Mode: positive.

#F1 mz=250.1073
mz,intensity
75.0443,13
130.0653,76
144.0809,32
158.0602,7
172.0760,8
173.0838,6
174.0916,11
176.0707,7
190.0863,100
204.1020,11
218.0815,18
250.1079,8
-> Ion C13H16NO4+, likely [M+H]+ of C13H15NO4; structure open. (p = 0.87). Eluted at 5.8 min.

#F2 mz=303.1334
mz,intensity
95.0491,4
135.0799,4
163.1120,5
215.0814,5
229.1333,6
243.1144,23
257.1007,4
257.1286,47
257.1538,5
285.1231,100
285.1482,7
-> Main product ions: 285.1231 C16H17N2O3+, 257.1286 C15H17N2O2+, 229.1333 C14H17N2O+, 215.0814 C12H11N2O2+, 163.1120 C11H15O+, 95.0491 C6H7O+. Ion C16H19N2O4+, likely [M+H]+ of C16H18N2O4; structure open. (p = 0.93). Eluted at 5.9 min.
Structure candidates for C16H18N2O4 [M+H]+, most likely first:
  C=CC1=C(C)C(=CC2=C(C)C(CCC(=O)O)C(=O)N2)NC1=O (0.38)
  C=CC1=C(C)C(=O)NC1=CC1=C(C)C(CCC(=O)O)C(=O)N1 (0.35)
  other (0.27)

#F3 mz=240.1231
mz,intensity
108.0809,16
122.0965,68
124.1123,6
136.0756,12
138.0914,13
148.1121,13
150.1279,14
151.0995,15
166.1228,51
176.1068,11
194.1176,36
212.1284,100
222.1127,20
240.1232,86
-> Ion C12H18NO4+, likely [M+H]+ of C12H17NO4; structure open. (p = 0.86). Eluted at 5.9 min.

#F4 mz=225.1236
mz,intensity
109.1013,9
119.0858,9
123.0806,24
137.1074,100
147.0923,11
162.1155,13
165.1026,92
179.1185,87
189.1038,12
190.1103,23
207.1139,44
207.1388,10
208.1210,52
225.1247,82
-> Ion C11H17N2O3+, likely [M+H]+ of C11H16N2O3; structure open. (p = 0.83). Eluted at 6.0 min.

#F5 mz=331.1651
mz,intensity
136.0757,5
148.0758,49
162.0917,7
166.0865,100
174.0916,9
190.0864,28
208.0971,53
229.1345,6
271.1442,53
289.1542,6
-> Best ion formula, uncertain: C18H23N2O4+. (p = 0.81). Eluted at 6.0 min.

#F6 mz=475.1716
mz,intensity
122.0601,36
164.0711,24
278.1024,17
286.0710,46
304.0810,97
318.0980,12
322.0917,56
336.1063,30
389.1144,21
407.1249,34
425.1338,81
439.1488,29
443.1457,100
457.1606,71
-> Ion C23H27N2O9+, likely [M+H]+ of C23H26N2O9; structure open. (p = 0.93). Eluted at 6.0 min.

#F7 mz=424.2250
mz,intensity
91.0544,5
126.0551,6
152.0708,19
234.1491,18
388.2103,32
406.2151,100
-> Fragment formulas: 406.2151 C23H33ClNO3+, 152.0708 C8H10NO2+. Ion C23H35ClNO4+, likely [M+H]+ of C23H34ClNO4; structure open. (p = 0.90). Eluted at 6.2 min.

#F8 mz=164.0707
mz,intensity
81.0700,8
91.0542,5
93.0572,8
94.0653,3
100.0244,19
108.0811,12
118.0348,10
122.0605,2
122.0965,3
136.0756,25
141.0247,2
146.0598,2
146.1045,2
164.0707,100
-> Main product ions: 146.0598 C9H8NO+, 136.0756 C8H10NO+, 108.0811 C7H10N+, 94.0653 C6H8N+, 91.0542 C7H7+, 81.0700 C6H9+. Ion formula C9H10NO2+; adduct and structure open. (p = 1.00). Eluted at 6.2 min.

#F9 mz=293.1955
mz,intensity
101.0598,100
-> Ion C14H29O6+, likely [M+H]+ of C14H28O6; structure open. (p = 0.95). Eluted at 6.2 min.
Structure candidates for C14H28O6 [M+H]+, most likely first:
  CCC(=O)OCCOCCOCCOCCOC(C)C (in silico) (0.05)
  CC(=O)OCC(C)OCC(C)OCC(C)OCC(C)O (in silico) (0.04)
  CC(=O)OC(C)COC(C)COC(C)COC(C)CO (in silico) (0.03)
  other (0.88)

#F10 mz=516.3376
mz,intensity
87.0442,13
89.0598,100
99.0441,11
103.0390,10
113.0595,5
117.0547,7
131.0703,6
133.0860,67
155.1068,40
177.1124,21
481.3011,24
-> Ion C23H50NO11+, likely [M+NH4]+ of C23H46O11; structure open. (p = 0.96). Eluted at 6.3 min.
Structure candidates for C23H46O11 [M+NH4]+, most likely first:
  CC(C)(C)OC(=O)CCOCCOCCOCCOCCOCCOCCOCCOCCO (0.20)
  C=CCOCCOCCOCCOCCOCCOCCOCCOCCOCCOCCO (0.06)
  CCCCOC(=O)CCOCCOCCOCCOCCOCCOCCOCCOCCO (in silico) (0.05)
  other (0.69)

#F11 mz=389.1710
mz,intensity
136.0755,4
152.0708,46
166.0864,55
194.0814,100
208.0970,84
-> Ion C20H25N2O6+, likely [M+H]+ of C20H24N2O6; structure open. (p = 0.87). Eluted at 6.4 min.
Structure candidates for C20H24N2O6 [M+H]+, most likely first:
  COC(=O)CCc1c(Cc2[nH]c(C=O)c(C)c2CCC(=O)O)[nH]c(C=O)c1C (0.45)
  other (0.55)

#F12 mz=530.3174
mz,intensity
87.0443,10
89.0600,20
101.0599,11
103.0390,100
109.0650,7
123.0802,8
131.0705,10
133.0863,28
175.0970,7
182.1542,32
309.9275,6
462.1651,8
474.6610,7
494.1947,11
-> Fragments: 182.1542 C11H20NO+, 133.0863 C6H13O3+, 103.0390 C4H7O3+, 89.0600 C4H9O2+. Ion formula C23H48NO12+; adduct and structure open. Class: Carboxylic acids and derivatives. (p = 0.99). Eluted at 6.5 min.

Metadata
Organism: Pseudo-nitzschia delicatissima
Mass spectrometer: Q-Exactive
Extract: filtered (DOM)
Material: culture dissolved organic matter
Study: Pseudonitzschia Metabolomes
